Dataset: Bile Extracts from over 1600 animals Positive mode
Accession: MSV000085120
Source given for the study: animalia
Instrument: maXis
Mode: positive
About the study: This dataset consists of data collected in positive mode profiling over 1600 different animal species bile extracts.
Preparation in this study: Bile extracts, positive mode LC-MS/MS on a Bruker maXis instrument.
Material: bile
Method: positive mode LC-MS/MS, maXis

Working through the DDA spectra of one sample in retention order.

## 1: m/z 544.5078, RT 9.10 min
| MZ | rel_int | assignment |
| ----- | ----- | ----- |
| 121.099 | 1.0 |  |
| 135.000 | 3.8 |  |
| 135.110 | 1.2 |  |
| 200.951 | 1.6 |  |
| 201.063 | 1.0 |  |
| 252.266 | 10.7 | C17H34N+ |
| 253.261 | 3.1 |  |
| 257.253 | 1.1 |  |
| 264.265 | 100.0 | C18H34N+ |
| 265.220 | 1.0 |  |
| 265.269 | 19.7 |  |
| 266.275 | 1.7 |  |
| 282.214 | 1.6 |  |
| 282.276 | 18.1 | C18H36NO+ |
| 283.289 | 3.3 |  |
| 284.281 | 1.2 |  |
| 312.299 | 1.7 |  |
| 526.494 | 1.2 |  |
| 541.548 | 3.5 |  |
| 542.490 | 1.7 |  |
| 542.545 | 4.5 |  |
| 542.596 | 1.0 |  |
Which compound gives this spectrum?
Lipid: Cer 18:1;O2/18:2 (C36H67NO3, [M+H-H2O]+).

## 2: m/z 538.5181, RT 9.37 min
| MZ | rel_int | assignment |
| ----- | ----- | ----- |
| 200.956 | 3.5 |  |
| 252.265 | 15.5 | C17H34N+ |
| 253.274 | 1.9 |  |
| 256.260 | 2.8 |  |
| 264.183 | 1.5 |  |
| 264.266 | 100.0 | C18H34N+ |
| 265.270 | 19.2 |  |
| 266.268 | 1.7 |  |
| 282.275 | 16.8 | C18H36NO+ |
| 283.270 | 3.0 |  |
| 538.521 | 2.0 | precursor |
What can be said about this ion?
Head-group and chain ions give ceramide: Cer 18:1;O2/16:0, C34H67NO3, [M+H]+.

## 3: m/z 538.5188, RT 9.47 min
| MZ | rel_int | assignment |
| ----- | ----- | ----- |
| 199.053 | 3.0 |  |
| 200.952 | 14.4 |  |
| 252.262 | 12.7 |  |
| 253.268 | 3.8 |  |
| 256.216 | 2.7 |  |
| 256.253 | 8.6 |  |
| 257.251 | 3.1 |  |
| 264.169 | 3.0 |  |
| 264.267 | 100.0 | C18H34N+ |
| 265.266 | 23.5 |  |
| 266.276 | 3.4 |  |
| 282.275 | 12.1 | C18H36NO+ |
| 283.273 | 6.5 |  |
| 284.295 | 6.1 | C18H38NO+ |
| 311.292 | 9.8 | C20H39O2+ |
| 312.285 | 2.8 |  |
| 316.271 | 2.8 |  |
| 401.289 | 3.1 |  |
| 426.765 | 2.9 |  |
| 502.491 | 3.1 |  |
| 538.516 | 5.7 | precursor |
What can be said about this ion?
Head-group and chain ions give ceramide: Cer 18:1;O2/16:0, C34H67NO3, [M+H]+.

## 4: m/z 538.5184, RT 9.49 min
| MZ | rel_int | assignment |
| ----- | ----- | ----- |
| 95.088 | 2.6 |  |
| 125.115 | 2.2 |  |
| 128.953 | 2.3 |  |
| 200.953 | 21.6 |  |
| 216.918 | 2.3 |  |
| 252.239 | 3.1 |  |
| 252.271 | 13.2 |  |
| 253.264 | 2.8 |  |
| 256.199 | 3.8 |  |
| 256.259 | 16.8 |  |
| 264.209 | 5.3 |  |
| 264.264 | 100.0 | C18H34N+ |
| 265.269 | 22.1 |  |
| 282.267 | 8.3 |  |
| 284.292 | 3.3 |  |
| 285.314 | 2.3 |  |
| 311.289 | 7.8 | C20H39O2+ |
| 403.281 | 2.2 |  |
| 427.788 | 2.8 |  |
| 521.513 | 3.1 |  |
| 522.470 | 2.3 |  |
Identity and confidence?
Likely formula C34H67NO3 ([M+H]+, ion C34H68NO3+). Class: Sphingolipids.

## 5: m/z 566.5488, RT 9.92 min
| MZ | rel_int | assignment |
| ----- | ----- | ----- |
| 158.963 | 6.6 |  |
| 226.949 | 8.6 |  |
| 252.266 | 12.3 | C17H34N+ |
| 253.271 | 2.4 |  |
| 264.265 | 100.0 | C18H34N+ |
| 265.268 | 24.0 |  |
| 266.272 | 2.1 |  |
| 282.277 | 14.3 | C18H36NO+ |
| 283.275 | 3.5 |  |
| 284.294 | 1.9 |  |
| 548.537 | 6.1 | C36H70NO2+ (loss of H2O) |
| 549.502 | 1.1 |  |
| 549.552 | 1.3 |  |
Annotation?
Level 3: Cer 18:1;O2/18:0 | C36H71NO3 | [M+H]+.

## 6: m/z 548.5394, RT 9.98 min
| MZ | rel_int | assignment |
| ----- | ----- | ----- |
| 104.098 | 4.0 |  |
| 148.976 | 4.5 |  |
| 158.965 | 7.2 |  |
| 218.915 | 6.7 |  |
| 252.239 | 5.9 |  |
| 253.257 | 4.5 |  |
| 264.180 | 7.0 |  |
| 264.214 | 7.9 |  |
| 264.267 | 100.0 | C18H34N+ |
| 265.269 | 19.0 |  |
| 274.004 | 4.3 |  |
| 282.282 | 9.8 |  |
| 283.287 | 5.5 |  |
| 298.355 | 5.6 |  |
| 343.204 | 4.0 |  |
| 545.469 | 4.0 |  |
Which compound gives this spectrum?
Level 3: Cer 18:1;O2/18:0 | C36H71NO3 | [M+H-H2O]+.

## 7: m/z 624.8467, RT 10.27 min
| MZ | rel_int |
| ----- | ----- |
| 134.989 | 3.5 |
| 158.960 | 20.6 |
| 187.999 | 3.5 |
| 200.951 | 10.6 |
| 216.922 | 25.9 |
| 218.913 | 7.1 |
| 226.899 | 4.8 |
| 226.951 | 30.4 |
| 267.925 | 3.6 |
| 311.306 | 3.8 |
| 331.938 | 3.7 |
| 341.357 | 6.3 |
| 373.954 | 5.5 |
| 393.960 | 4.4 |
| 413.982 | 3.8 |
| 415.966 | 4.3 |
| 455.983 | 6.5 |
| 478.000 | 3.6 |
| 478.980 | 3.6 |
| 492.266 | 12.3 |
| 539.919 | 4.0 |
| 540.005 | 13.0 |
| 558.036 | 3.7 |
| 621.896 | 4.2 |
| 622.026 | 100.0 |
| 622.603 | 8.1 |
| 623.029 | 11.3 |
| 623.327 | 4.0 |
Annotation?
Unassigned.

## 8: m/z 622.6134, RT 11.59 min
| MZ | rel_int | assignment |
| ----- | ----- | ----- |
| 97.048 | 1.9 |  |
| 125.995 | 2.3 |  |
| 200.939 | 2.1 |  |
| 226.950 | 4.3 |  |
| 236.235 | 3.0 |  |
| 250.251 | 4.4 | C17H32N+ |
| 251.253 | 1.6 |  |
| 252.269 | 13.5 | C17H34N+ |
| 253.284 | 3.3 |  |
| 264.269 | 100.0 | C18H34N+ |
| 265.217 | 1.7 |  |
| 265.271 | 15.4 |  |
| 266.280 | 1.7 |  |
| 267.935 | 1.8 |  |
| 280.998 | 2.6 |  |
| 282.280 | 11.0 |  |
| 283.281 | 4.7 |  |
| 311.289 | 1.7 |  |
| 317.152 | 1.6 |  |
| 340.325 | 1.8 |  |
| 340.353 | 4.3 | C22H46NO+ |
| 351.946 | 1.7 |  |
| 393.977 | 2.4 |  |
| 475.987 | 2.3 |  |
| 540.011 | 5.6 |  |
| 540.988 | 1.7 |  |
| 558.018 | 2.6 |  |
| 586.629 | 2.1 |  |
What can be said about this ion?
Lipid: Cer 18:1;O2/22:0 (C40H79NO3, [M+H]+).
